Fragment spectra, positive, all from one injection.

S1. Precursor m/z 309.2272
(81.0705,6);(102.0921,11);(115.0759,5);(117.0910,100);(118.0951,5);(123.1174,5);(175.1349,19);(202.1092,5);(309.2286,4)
C15H33O6+; most likely C15H32O6 as [M+H]+. No structure assigned. Estimated probability 0.97. Observed at 2.8 min.
Annotated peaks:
  81.0705 C6H9+
  115.0759 C6H11O2+
  117.0910 C6H13O2+
  123.1174 C9H15+
  309.2286 C15H33O6+ precursor
Chance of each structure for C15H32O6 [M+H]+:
  PPG (5), CC(O)COC(C)COC(C)COC(C)COC(C)CO, p=0.20
  OCCCOCCCOCCCOCCCOCCCO, p=0.10
  CC(O)COCC(C)OC(C)COCC(C)OC(C)CO, p=0.08
  CC(O)COC(C)COCC(C)OCC(C)OCC(C)O, p=0.05
  CC(O)COCC(C)OCC(C)OCC(C)OCC(C)O (in silico), p=0.03
  not listed, p=0.54

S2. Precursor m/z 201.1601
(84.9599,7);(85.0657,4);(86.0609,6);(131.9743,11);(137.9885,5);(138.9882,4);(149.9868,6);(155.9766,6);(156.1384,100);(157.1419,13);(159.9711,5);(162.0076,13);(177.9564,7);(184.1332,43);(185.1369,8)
The ion is C10H21N2O2+. Estimated probability 0.98. Observed at 1.9 min.
Annotated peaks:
  85.0657 C5H9O+
  86.0609 C4H8NO+
  156.1384 C9H18NO+ (loss of CH3NO)
  184.1332 C10H18NO2+ (loss of NH3)

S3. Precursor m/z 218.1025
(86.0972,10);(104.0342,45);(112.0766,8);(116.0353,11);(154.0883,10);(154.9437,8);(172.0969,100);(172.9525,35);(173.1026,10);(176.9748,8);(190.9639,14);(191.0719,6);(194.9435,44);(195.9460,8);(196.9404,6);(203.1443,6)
C9H16NO5+; most likely C9H15NO5 as [M+H]+. No structure assigned. Estimated probability 0.94. Observed at 1.9 min.
Annotated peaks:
  86.0972 C5H12N+
  104.0342 C3H6NO3+
  112.0766 C6H10NO+
  172.0969 C8H14NO3+ (loss of CH2O2)

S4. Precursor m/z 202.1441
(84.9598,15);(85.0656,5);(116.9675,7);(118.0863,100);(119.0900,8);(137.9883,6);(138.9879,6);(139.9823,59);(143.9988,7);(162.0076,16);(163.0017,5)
C10H20NO3+; most likely C10H19NO3 as [M+H]+. No structure assigned. Likely class: Carboxylic acids and derivatives. Estimated probability 0.99. Observed at 2.5 min.
Annotated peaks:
  85.0656 C5H9O+
  118.0863 C5H12NO2+ (loss of C5H8O)

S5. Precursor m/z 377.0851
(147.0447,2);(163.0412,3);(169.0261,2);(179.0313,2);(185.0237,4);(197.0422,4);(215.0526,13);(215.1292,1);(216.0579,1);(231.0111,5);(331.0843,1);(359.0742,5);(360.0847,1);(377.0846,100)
Level 3: C16H18O9 | [M+Na]+ | Chlorogenic Acid or isomer | O=C(C=Cc1ccc(O)c(O)c1)OC1CC(O)(C(=O)O)CC(O)C1O. Observed at 1.7 min.
Annotated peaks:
  179.0313 C7H8NaO4+
  197.0422 C7H10NaO5+
  215.0526 C7H12NaO6+
  359.0742 C16H16NaO8+ (loss of H2O)
  377.0846 C16H18NaO9+ precursor

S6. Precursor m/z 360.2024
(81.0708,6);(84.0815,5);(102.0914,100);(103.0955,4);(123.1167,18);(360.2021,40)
C17H30NO7+; most likely C17H29NO7 as [M+H]+. No structure assigned. Estimated probability 0.92. Observed at 1.4 min.
Annotated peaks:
  81.0708 C6H9+
  84.0815 C5H10N+
  102.0914 C5H12NO+
  123.1167 C9H15+
  360.2021 C17H30NO7+ precursor
Chance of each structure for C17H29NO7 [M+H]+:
  CC1(C)CC(OC(=O)CC(CC(=O)O)C(=O)O)CC(C)(C)N1CCO (in silico), p=0.13
  not listed, p=0.87

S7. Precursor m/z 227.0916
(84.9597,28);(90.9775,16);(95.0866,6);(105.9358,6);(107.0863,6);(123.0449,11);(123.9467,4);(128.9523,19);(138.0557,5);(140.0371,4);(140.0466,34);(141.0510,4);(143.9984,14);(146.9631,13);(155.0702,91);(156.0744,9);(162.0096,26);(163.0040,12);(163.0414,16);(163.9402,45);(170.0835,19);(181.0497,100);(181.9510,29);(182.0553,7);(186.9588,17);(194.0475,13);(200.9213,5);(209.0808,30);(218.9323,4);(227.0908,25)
C11H15O5+; most likely C11H14O5 as [M+H]+. No structure assigned. Estimated probability 0.99. Observed at 1.8 min.
Annotated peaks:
  107.0863 C8H11+
  123.0449 C7H7O2+
  140.0466 C7H8O3+•
  155.0702 C8H11O3+ (loss of C3H4O2)
  181.0497 C9H9O4+ (loss of C2H6O)
  209.0808 C11H13O4+ (loss of H2O)
  227.0908 C11H15O5+ precursor
Chance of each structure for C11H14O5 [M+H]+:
  COc1cc(C(=O)CCO)cc(OC)c1O, p=0.15
  not listed, p=0.85

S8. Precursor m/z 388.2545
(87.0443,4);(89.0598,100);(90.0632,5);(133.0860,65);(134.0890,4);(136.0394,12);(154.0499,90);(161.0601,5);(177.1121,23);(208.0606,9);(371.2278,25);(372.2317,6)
The ion is C16H38NO9+. Estimated probability 0.98. Observed at 2.0 min.
Annotated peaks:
  87.0443 C4H7O2+
  89.0598 C4H9O2+
  133.0860 C6H13O3+
  154.0499 C7H8NO3+
  161.0601 C10H9O2+
  177.1121 C8H17O4+
  371.2278 C16H35O9+ (loss of NH3)

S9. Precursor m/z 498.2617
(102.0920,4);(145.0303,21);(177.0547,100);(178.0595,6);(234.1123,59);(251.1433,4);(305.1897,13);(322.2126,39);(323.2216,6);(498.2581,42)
Neutral formula C27H35N3O6 ([M+H]+); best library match Di-feruloyl-spermidine, SMILES COc1cc(C=CC(=O)NCCCCNCCCNC(=O)C=Cc2ccc(O)c(OC)c2)ccc1O. Observed at 2.6 min.
Annotated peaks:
  177.0547 C10H9O3+ feruloyl acylium
  234.1123 C13H16NO3+
  305.1897 C22H25O+
  322.2126 C17H28N3O3+
  323.2216 C19H31O4+
  498.2581 C27H36N3O6+ precursor

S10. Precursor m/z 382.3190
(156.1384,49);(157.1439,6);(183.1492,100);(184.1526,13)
The ion is C20H40N5O2+. This ion alone may not settle the call. Estimated probability 0.94. Observed at 2.9 min.
Annotated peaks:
  156.1384 C9H18NO+
  183.1492 C10H19N2O+

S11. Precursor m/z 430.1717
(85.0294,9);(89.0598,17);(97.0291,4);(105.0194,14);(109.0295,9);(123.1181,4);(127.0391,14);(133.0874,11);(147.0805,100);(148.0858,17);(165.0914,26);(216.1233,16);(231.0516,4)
C19H28NO10+; most likely C19H24O10 as [M+NH4]+. No structure assigned. Estimated probability 0.96. Observed at 2.6 min.
Annotated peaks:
  85.0294 C4H5O2+
  89.0598 C4H9O2+
  97.0291 C5H5O2+
  127.0391 C6H7O3+
  147.0805 C10H11O+
  165.0914 C10H13O2+
  216.1233 C10H18NO4+

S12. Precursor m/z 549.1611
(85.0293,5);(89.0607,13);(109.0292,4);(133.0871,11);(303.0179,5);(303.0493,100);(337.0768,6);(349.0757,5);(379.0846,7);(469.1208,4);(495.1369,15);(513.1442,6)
C26H29O13+; most likely C26H28O13 as [M+H]+. No structure assigned. Estimated probability 0.94. Observed at 2.7 min.
Annotated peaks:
  85.0293 C4H5O2+
  89.0607 C4H9O2+
  109.0292 C6H5O2+
  303.0493 C15H11O7+
  337.0768 C12H17O11+
  349.0757 C13H17O11+

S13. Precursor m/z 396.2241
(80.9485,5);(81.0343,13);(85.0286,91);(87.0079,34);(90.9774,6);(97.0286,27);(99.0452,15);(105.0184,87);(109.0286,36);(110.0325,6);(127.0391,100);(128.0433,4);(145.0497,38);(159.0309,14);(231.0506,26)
C17H34NO9+; most likely C17H30O9 as [M+NH4]+. No structure assigned. Likely class: Fatty Acyls. Estimated probability 1.00. Observed at 3.6 min.
Annotated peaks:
  81.0343 C5H5O+
  85.0286 C4H5O2+
  87.0079 C3H3O3+
  97.0286 C5H5O2+
  105.0184 C3H5O4+
  109.0286 C6H5O2+
  127.0391 C6H7O3+
  145.0497 C6H9O4+
  159.0309 C9H5NO2+•
Chance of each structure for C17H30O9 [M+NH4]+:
  CCCCCCCCOC1OC(COC(=O)CC(=O)O)C(O)C(O)C1O (in silico), p=0.17
  not listed, p=0.83

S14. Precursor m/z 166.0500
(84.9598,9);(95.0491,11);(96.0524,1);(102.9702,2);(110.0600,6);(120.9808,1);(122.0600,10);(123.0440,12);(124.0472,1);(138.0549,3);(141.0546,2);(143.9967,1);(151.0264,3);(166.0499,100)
The ion is C8H8NO3+. Possibly formed in the source. Estimated probability 1.00. Observed at 2.0 min.
Annotated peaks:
  95.0491 C6H7O+ (loss of C2HNO2)
  110.0600 C6H8NO+ (loss of C2O2)
  122.0600 C7H8NO+ (loss of CO2)
  123.0440 C7H7O2+ (loss of HNCO)
  138.0549 C7H8NO2+ (loss of CO)
  151.0264 C7H5NO3+•
  166.0499 C8H8NO3+ precursor

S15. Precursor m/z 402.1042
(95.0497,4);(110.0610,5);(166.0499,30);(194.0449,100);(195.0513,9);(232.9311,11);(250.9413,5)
C16H20NO11+; most likely C16H19NO11 as [M+H]+. No structure assigned. Estimated probability 0.97. Observed at 2.5 min.
Annotated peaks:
  95.0497 C6H7O+
  110.0610 C6H8NO+
  166.0499 C8H8NO3+
  194.0449 C9H8NO4+

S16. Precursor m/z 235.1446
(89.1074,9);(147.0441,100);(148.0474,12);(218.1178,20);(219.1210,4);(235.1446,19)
[M+H]+, C13H18N2O2, NCCCCNC(=O)C=Cc1ccc(O)cc1, Coumaroyl putrescin [level 2]. Observed at 1.4 min.
Annotated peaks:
  89.1074 C4H13N2+
  147.0441 C9H7O2+ coumaroyl acylium
  218.1178 C13H16NO2+ (loss of NH3)
  235.1446 C13H19N2O2+ precursor

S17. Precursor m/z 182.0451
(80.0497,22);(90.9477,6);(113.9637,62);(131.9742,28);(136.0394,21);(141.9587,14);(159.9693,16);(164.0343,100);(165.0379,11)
C8H8NO4+; most likely C8H7NO4 as [M+H]+. No structure assigned. Estimated probability 0.98. Observed at 1.7 min.
Annotated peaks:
  80.0497 C5H6N+
  136.0394 C7H6NO2+ (loss of CH2O2)
  164.0343 C8H6NO3+ (loss of H2O)
Chance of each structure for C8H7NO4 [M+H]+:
  DIBOA, O=C1C(O)Oc2ccccc2N1O, p=0.36
  4-aminophthalic acid, Nc1ccc(C(=O)O)c(C(=O)O)c1, p=0.09
  5-formamido-2-hydroxybenzoic acid, O=CNc1ccc(O)c(C(=O)O)c1, p=0.05
  O=C1Nc2ccc(O)cc2OC1O, p=0.04
  3-Aminophthalic acid, Nc1cccc(C(=O)O)c1C(=O)O, p=0.04
  not listed, p=0.42

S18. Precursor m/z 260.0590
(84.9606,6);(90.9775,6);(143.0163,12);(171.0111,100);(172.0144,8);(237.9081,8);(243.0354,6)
The ion is C10H14NO5S+. Estimated probability 0.99. Observed at 0.9 min.
Annotated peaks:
  143.0163 C6H7O2S+
  171.0111 C7H7O3S+ (loss of C3H7NO2)

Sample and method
Source: Zea mays
Instrument: Q-Exactive
Preparation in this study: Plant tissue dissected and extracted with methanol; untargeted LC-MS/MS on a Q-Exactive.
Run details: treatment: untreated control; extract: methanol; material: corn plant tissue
Project: Corn-Bacillus Interaction V
Tags: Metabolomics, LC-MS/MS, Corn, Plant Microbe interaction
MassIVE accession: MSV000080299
